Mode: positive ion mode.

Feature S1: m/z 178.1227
(58.066,28) (C3H8N+)
(58.954,6)
(84.938,7)
(91.054,8) (C7H7+)
(94.939,5)
(102.948,8)
(119.049,46) (C8H7O+)
(140.952,7)
(142.967,8)
(155.975,38)
(178.123,100) (C11H16NO+ (precursor))
Result: The ion is C11H16NO+. Elutes at 0.6 min.
Ranked candidates for C11H16NO [M]+: trimethyl(phenacyl)azanium, C[N+](C)(C)CC(=O)c1ccccc1, p=0.23; (3-formylphenyl)methyl-trimethylazanium, C[N+](C)(C)Cc1cccc(C=O)c1, p=0.18; (2-formylphenyl)methyl-trimethylazanium, C[N+](C)(C)Cc1ccccc1C=O, p=0.17; (4-formylphenyl)methyl-trimethylazanium, C[N+](C)(C)Cc1ccc(C=O)cc1, p=0.04; none of these, p=0.38

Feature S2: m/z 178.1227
(58.066,25) (C3H8N+)
(65.926,5)
(88.021,7)
(91.054,13) (C7H7+)
(102.948,8)
(119.049,60) (C8H7O+)
(142.967,9)
(155.975,33)
(159.018,5)
(178.123,100) (C11H16NO+ (precursor))
Result: The ion is C11H16NO+. Elutes at 1.7 min.
Ranked candidates for C11H16NO [M]+: trimethyl(phenacyl)azanium, C[N+](C)(C)CC(=O)c1ccccc1, p=0.23; (3-formylphenyl)methyl-trimethylazanium, C[N+](C)(C)Cc1cccc(C=O)c1, p=0.18; (2-formylphenyl)methyl-trimethylazanium, C[N+](C)(C)Cc1ccccc1C=O, p=0.17; (4-formylphenyl)methyl-trimethylazanium, C[N+](C)(C)Cc1ccc(C=O)cc1, p=0.04; none of these, p=0.38

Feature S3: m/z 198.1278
(74.097,4)
(91.054,100) (C7H7+)
(115.964,22)
(133.975,12)
(198.128,9) (C14H16N+ (precursor))
Result: The ion is C14H16N+. Class: Benzene and substituted derivatives. Elutes at 1.9 min.

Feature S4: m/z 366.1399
(63.061,4)
(90.977,7)
(126.055,11) (C6H8NO2+)
(138.055,100) (C7H8NO2+)
(144.066,10) (C6H10NO3+)
(168.065,35) (C8H10NO3+)
(186.076,26) (C8H12NO4+)
(204.087,37) (C8H14NO5+)
(214.923,5)
(227.806,5)
(296.906,5)
Result: Level 2: Gal.beta.1-4GlcNAc | C14H25NO11 | [M+H-H2O]+ | CC(=O)NC1C(O)OC(CO)C(OC2OC(CO)C(O)C(O)C2O)C1O Could also be Glycan Lacto-N-biose (CC(=O)NC1C(O)OC(CO)C(O)C1OC1OC(CO)C(O)C(O)C1O). Elutes at 1.9 min.

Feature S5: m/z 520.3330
(87.044,7) (C4H7O2+)
(89.060,100) (C4H9O2+)
(133.086,61) (C6H13O3+)
(177.112,16) (C8H17O4+)
Result: [M+NH4]+ of undecaethylene glycol (C22H46O12); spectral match. OCCOCCOCCOCCOCCOCCOCCOCCOCCOCCOCCO. Elutes at 2.0 min.

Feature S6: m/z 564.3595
(87.044,12) (C4H7O2+)
(89.060,100) (C4H9O2+)
(133.086,59) (C6H13O3+)
(177.112,15) (C8H17O4+)
Result: Best structure, with high confidence: dodecaethylene glycol, OCCOCCOCCOCCOCCOCCOCCOCCOCCOCCOCCOCCO (C24H50O13, [M+NH4]+). Class: Organooxygen compounds. Elutes at 2.0 min.
Ranked candidates for C24H50O13 [M+NH4]+: dodecaethylene glycol, OCCOCCOCCOCCOCCOCCOCCOCCOCCOCCOCCOCCO, p=0.96; none of these, p=0.04

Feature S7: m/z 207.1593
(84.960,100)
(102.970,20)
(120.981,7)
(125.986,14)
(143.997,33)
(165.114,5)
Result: No confident match or formula. Elutes at 2.1 min.

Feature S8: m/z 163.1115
(93.070,5) (C7H9+)
(100.024,15)
(105.034,100) (C7H5O+)
(105.070,4) (C8H9+)
(106.037,6)
(107.086,7) (C8H11+)
(113.964,16)
(117.070,8) (C9H9+)
(118.035,8)
(119.085,5) (C9H11+)
(121.101,5) (C9H13+)
(121.957,6)
(123.080,7) (C8H11O+)
(131.974,6)
(135.081,10) (C9H11O+)
(135.117,5) (C10H15+)
(140.972,7)
(145.065,10)
(163.112,53) (C11H15O+ (precursor))
Result: The ion is C11H15O+. Elutes at 2.3 min.

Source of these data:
MS platform: Q Exactive
Run type: blank
Title: Fecal characterization test dataset
